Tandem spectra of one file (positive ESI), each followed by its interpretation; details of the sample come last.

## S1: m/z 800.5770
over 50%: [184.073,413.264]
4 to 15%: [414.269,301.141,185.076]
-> Ion C44H83NO9P+, likely [M+H]+ of C44H82NO9P; structure open. Likely class: Glycerophospholipids. Confidence 0.90. Elutes at 8.2 min.

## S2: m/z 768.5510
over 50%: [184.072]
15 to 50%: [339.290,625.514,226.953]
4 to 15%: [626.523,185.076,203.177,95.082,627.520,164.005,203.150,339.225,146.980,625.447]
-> The ion is C43H79NO8P+. Likely class: Glycerophospholipids. Confidence 0.92. Elutes at 12.0 min.
Annotated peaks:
- m/z 626.523 C37H73NO4P+
- m/z 339.290 C21H39O3+
- m/z 203.177 C15H23+

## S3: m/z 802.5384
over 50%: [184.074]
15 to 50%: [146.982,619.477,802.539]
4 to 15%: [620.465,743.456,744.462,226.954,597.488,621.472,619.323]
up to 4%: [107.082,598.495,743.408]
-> The ion is C44H78NNaO8P+. Likely class: Glycerophospholipids. Confidence 0.94. Elutes at 11.4 min.
Annotated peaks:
- m/z 802.539 C44H78NNaO8P+ precursor
- m/z 744.462 C40H68NNaO8P+ (C4H10 lost)
- m/z 743.456 C41H69NaO8P+ (C3H9N lost)

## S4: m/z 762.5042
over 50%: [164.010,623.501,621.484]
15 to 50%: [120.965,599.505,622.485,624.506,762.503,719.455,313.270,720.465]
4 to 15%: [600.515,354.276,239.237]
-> The ion is C41H74NNaO8P+. Likely class: Glycerophospholipids. Confidence 0.92. Elutes at 9.7 min.
Annotated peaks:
- m/z 762.503 C41H74NNaO8P+ precursor
- m/z 719.455 C39H69NaO8P+ (C2H5N lost)
- m/z 313.270 C19H37O3+
- m/z 239.237 C16H31O+

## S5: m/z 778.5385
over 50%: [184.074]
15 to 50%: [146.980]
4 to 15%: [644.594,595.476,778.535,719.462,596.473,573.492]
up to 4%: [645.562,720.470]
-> Lipid PC 36:6 (C44H76NO8P, [M+H]+); chains and positions are not fixed. Confidence 0.97. Elutes at 11.7 min.
Annotated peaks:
- m/z 778.535 C44H77NO8P+ precursor
- m/z 719.462 C41H68O8P+ (C3H9N lost)
- m/z 596.473 C35H67NO4P+
- m/z 595.476 C39H63O4+

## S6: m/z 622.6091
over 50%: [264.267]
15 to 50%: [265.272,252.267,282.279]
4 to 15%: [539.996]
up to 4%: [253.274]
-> Head-group and chain ions give ceramide: Cer 18:1;O2/22:0, C40H79NO3, [M+H]+. Elutes at 11.6 min.
Annotated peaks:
- m/z 282.279 C18H36NO+
- m/z 264.267 C18H34N+
- m/z 252.267 C17H34N+

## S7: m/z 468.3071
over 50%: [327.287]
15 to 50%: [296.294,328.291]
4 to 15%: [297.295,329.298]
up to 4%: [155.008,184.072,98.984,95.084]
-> Lipid: LPE 17:0 (C22H46NO7P, [M+H]+). Elutes at 6.1 min.
Annotated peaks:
- m/z 327.287 C20H39O3+
- m/z 296.294 C19H38NO+

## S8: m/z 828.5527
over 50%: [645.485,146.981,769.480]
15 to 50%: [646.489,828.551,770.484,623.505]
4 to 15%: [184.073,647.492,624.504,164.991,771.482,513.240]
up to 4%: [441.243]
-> The ion is C46H80NNaO8P+. Likely class: Glycerophospholipids. Confidence 0.98. Elutes at 11.8 min.
Annotated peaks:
- m/z 828.551 C46H80NNaO8P+ precursor
- m/z 769.480 C43H71NaO8P+ (C3H9N lost)
- m/z 164.991 C2H7NaO5P+
- m/z 146.981 C2H5NaO4P+

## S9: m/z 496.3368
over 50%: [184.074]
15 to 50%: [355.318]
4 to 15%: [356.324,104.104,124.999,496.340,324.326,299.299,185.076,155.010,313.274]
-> The ion is C24H51NO7P+. Likely class: Glycerophospholipids. Confidence 1.00. Elutes at 6.5 min.
Annotated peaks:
- m/z 496.340 C24H51NO7P+ precursor
- m/z 355.318 C22H43O3+
- m/z 324.326 C21H42NO+
- m/z 313.274 C19H37O3+
- m/z 155.010 C3H8O5P+
- m/z 124.999 C2H6O4P+

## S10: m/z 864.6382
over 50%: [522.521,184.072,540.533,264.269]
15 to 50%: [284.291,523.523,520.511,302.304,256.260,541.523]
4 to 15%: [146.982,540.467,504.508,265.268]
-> No annotation. Elutes at 8.5 min.

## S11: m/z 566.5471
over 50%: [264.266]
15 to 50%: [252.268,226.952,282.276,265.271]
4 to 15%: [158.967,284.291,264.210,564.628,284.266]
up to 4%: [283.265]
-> Cer 18:1;O2/18:0, C36H71NO3, [M+H]+; ceramide by its class-specific fragments. Elutes at 10.0 min.
Annotated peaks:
- m/z 284.291 C18H38NO+
- m/z 282.276 C18H36NO+
- m/z 264.266 C18H34N+
- m/z 252.268 C17H34N+

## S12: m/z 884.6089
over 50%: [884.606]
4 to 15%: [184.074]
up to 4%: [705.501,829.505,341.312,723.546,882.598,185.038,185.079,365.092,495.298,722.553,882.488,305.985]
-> Level 3: PC 44:9 | C52H86NO8P | [M+H]+. Elutes at 8.3 min.

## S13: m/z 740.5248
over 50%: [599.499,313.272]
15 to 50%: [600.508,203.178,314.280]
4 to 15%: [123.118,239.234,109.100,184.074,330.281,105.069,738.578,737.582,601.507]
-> The ion is C41H75NO8P+. Likely class: Glycerophospholipids. Confidence 1.00. Elutes at 10.3 min.
Annotated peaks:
- m/z 600.508 C35H71NO4P+
- m/z 599.499 C39H67O4+
- m/z 330.281 C22H36NO+
- m/z 313.272 C19H37O3+
- m/z 239.234 C16H31O+
- m/z 203.178 C15H23+
- m/z 123.118 C9H15+
- m/z 109.100 C8H13+
- m/z 105.069 C8H9+

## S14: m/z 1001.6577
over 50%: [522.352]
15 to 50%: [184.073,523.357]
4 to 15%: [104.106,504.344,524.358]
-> No annotation. Elutes at 6.1 min.

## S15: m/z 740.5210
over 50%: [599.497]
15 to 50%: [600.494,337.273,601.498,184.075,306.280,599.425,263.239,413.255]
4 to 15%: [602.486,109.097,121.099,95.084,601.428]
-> The ion is C41H75NO8P+. Likely class: Glycerophospholipids. Confidence 0.97. Elutes at 9.1 min.
Annotated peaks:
- m/z 602.486 C34H69NO5P+
- m/z 337.273 C21H37O3+
- m/z 306.280 C20H36NO+
- m/z 121.099 C9H13+
- m/z 95.084 C7H11+

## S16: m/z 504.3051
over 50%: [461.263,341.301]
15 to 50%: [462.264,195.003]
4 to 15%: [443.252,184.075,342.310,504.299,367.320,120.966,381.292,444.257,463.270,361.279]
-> [M+Na]+ of C23H48NO7P. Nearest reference: LPE 18:0; the fit is partial. The spectrum gives chain length, not branching or attachment site. (lysophosphatidylethanolamine). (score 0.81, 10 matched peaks). Elutes at 6.4 min.
Annotated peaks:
- m/z 504.299 C23H48NNaO7P+ precursor
- m/z 461.263 C21H43NaO7P+ (C2H5N lost)
- m/z 443.252 C21H41NaO6P+ (C2H7NO lost)
- m/z 341.301 C21H41O3+

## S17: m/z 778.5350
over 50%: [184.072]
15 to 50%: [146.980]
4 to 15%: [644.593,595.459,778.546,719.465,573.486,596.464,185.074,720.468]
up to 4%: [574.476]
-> Lipid PC 36:6 (C44H76NO8P, [M+H]+); chains and positions are not fixed. Confidence 0.97. Elutes at 11.8 min.
Annotated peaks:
- m/z 719.465 C41H68O8P+ (C3H9N lost)
- m/z 573.486 C37H65O4+

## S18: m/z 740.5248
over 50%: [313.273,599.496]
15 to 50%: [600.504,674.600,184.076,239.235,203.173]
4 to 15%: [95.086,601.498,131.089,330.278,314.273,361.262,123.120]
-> The ion is C41H75NO8P+. Likely class: Glycerophospholipids. Confidence 0.98. Elutes at 10.9 min.
Annotated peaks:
- m/z 600.504 C35H71NO4P+
- m/z 330.278 C22H36NO+
- m/z 313.273 C19H37O3+
- m/z 239.235 C16H31O+
- m/z 95.086 C7H11+

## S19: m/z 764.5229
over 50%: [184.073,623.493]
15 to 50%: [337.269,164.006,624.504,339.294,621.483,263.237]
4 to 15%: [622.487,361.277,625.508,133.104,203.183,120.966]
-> The ion is C43H75NO8P+. Likely class: Glycerophospholipids. Confidence 0.98. Elutes at 8.9 min.
Annotated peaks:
- m/z 624.504 C37H71NO4P+
- m/z 263.237 C18H31O+

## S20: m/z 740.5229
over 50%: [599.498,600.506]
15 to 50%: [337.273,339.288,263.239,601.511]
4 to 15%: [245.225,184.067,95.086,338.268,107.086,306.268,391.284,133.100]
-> The ion is C41H75NO8P+. Likely class: Glycerophospholipids. Confidence 1.00. Elutes at 9.3 min.
Annotated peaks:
- m/z 600.506 C35H71NO4P+
- m/z 599.498 C39H67O4+
- m/z 391.284 C24H39O4+
- m/z 339.288 C21H39O3+
- m/z 338.268 C20H36NO3+
- m/z 337.273 C21H37O3+
- m/z 245.225 C18H29+
- m/z 133.100 C10H13+
- m/z 107.086 C8H11+
- m/z 95.086 C7H11+

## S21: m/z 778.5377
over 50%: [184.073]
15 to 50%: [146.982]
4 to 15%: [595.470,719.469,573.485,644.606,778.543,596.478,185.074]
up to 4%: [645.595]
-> Lipid PC 36:6 (C44H76NO8P, [M+H]+); chains and positions are not fixed. Confidence 0.97. Elutes at 11.8 min.
Annotated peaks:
- m/z 778.543 C44H77NO8P+ precursor
- m/z 719.469 C41H68O8P+ (C3H9N lost)
- m/z 573.485 C37H65O4+
- m/z 146.982 C4H4O4P+

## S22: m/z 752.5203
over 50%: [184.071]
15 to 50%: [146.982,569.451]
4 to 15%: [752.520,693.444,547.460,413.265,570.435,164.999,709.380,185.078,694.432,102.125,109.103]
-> The ion is C40H76NNaO8P+. Likely class: Glycerophospholipids. Confidence 0.98. Elutes at 11.7 min.
Annotated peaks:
- m/z 752.520 C40H76NNaO8P+ precursor
- m/z 693.444 C37H67NaO8P+ (C3H9N lost)

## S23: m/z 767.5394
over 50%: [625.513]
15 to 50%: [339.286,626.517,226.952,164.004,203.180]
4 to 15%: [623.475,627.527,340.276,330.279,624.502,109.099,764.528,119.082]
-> Unknown. Elutes at 10.8 min.

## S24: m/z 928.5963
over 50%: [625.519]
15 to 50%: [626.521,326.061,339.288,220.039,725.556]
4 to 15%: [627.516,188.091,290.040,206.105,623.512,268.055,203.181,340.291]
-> Ion C49H87NO13P+, likely [M+H]+ of C49H86NO13P; structure open. Likely class: Glycerophospholipids. Confidence 0.92. Elutes at 8.8 min.
Annotated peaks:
- m/z 627.516 C37H71O7+
- m/z 339.288 C21H39O3+
- m/z 290.040 C10H13NO7P+
- m/z 268.055 C8H15NO7P+
- m/z 188.091 C8H14NO4+

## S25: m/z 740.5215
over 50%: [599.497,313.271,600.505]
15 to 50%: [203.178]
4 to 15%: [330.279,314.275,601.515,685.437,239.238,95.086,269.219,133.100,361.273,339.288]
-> The ion is C41H75NO8P+. Likely class: Glycerophospholipids. Confidence 1.00. Elutes at 9.8 min.
Annotated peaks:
- m/z 600.505 C35H71NO4P+
- m/z 361.273 C23H37O3+
- m/z 339.288 C21H39O3+
- m/z 330.279 C22H36NO+
- m/z 313.271 C19H37O3+
- m/z 239.238 C16H31O+
- m/z 203.178 C15H23+
- m/z 133.100 C10H13+
- m/z 95.086 C7H11+

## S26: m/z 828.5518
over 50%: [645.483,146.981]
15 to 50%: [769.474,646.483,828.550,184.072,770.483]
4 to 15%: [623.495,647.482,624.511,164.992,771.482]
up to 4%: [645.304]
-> The ion is C46H80NNaO8P+. Likely class: Glycerophospholipids. Confidence 0.98. Elutes at 11.6 min.
Annotated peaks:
- m/z 828.550 C46H80NNaO8P+ precursor
- m/z 769.474 C43H71NaO8P+ (C3H9N lost)
- m/z 164.992 C2H7NaO5P+
- m/z 146.981 C2H5NaO4P+

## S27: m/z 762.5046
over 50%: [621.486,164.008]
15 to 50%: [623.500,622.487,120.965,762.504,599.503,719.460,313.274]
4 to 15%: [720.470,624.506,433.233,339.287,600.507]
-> The ion is C41H74NNaO8P+. Likely class: Glycerophospholipids. Confidence 0.94. Elutes at 9.9 min.
Annotated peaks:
- m/z 762.504 C41H74NNaO8P+ precursor
- m/z 719.460 C39H69NaO8P+ (C2H5N lost)
- m/z 313.274 C19H37O3+

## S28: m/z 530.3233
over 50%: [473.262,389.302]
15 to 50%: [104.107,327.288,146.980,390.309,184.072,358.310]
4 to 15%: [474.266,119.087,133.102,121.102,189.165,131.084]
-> The ion is C27H49NO7P+. Likely class: Glycerophospholipids. Confidence 1.00. Elutes at 6.1 min.
Annotated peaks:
- m/z 473.262 C24H42O7P+ (C3H7N lost)
- m/z 390.309 C21H45NO3P+
- m/z 389.302 C25H41O3+
- m/z 358.310 C24H40NO+
- m/z 327.288 C20H39O3+
- m/z 189.165 C14H21+
- m/z 133.102 C10H13+
- m/z 131.084 C10H11+
- m/z 121.102 C9H13+
- m/z 119.087 C9H11+
- m/z 104.107 C5H14NO+

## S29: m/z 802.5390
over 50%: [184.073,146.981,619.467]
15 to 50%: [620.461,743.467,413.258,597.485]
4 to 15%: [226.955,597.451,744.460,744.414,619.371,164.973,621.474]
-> The ion is C44H78NNaO8P+. Likely class: Glycerophospholipids. Confidence 0.94. Elutes at 10.0 min.
Annotated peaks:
- m/z 744.460 C40H68NNaO8P+ (C4H10 lost)
- m/z 743.467 C41H69NaO8P+ (C3H9N lost)
- m/z 146.981 C2H5NaO4P+

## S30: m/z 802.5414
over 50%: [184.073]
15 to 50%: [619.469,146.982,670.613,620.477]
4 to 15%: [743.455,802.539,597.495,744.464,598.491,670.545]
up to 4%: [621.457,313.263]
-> The ion is C44H78NNaO8P+. Likely class: Glycerophospholipids. Confidence 0.94. Elutes at 11.6 min.
Annotated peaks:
- m/z 802.539 C44H78NNaO8P+ precursor
- m/z 743.455 C41H69NaO8P+ (C3H9N lost)

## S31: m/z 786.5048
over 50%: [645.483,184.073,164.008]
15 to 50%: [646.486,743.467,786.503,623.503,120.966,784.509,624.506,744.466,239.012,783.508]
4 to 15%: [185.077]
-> The ion is C43H74NNaO8P+. Likely class: Glycerophospholipids. Confidence 0.98. Elutes at 9.1 min.
Annotated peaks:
- m/z 786.503 C43H74NNaO8P+ precursor
- m/z 743.467 C41H69NaO8P+ (C2H5N lost)
- m/z 645.483 C41H66NaO4+
- m/z 164.008 C2H8NNaO4P+

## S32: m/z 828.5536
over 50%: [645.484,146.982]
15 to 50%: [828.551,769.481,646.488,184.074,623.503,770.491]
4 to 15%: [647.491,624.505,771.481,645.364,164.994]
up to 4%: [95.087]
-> The ion is C46H80NNaO8P+. Likely class: Glycerophospholipids. Confidence 0.98. Elutes at 11.6 min.
Annotated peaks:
- m/z 828.551 C46H80NNaO8P+ precursor
- m/z 769.481 C43H71NaO8P+ (C3H9N lost)

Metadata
Source given for the study: animalia
MS platform: maXis
Preparation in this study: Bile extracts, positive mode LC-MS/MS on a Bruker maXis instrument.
Material: gallbladder
Method: positive mode LC-MS/MS, maXis
Title: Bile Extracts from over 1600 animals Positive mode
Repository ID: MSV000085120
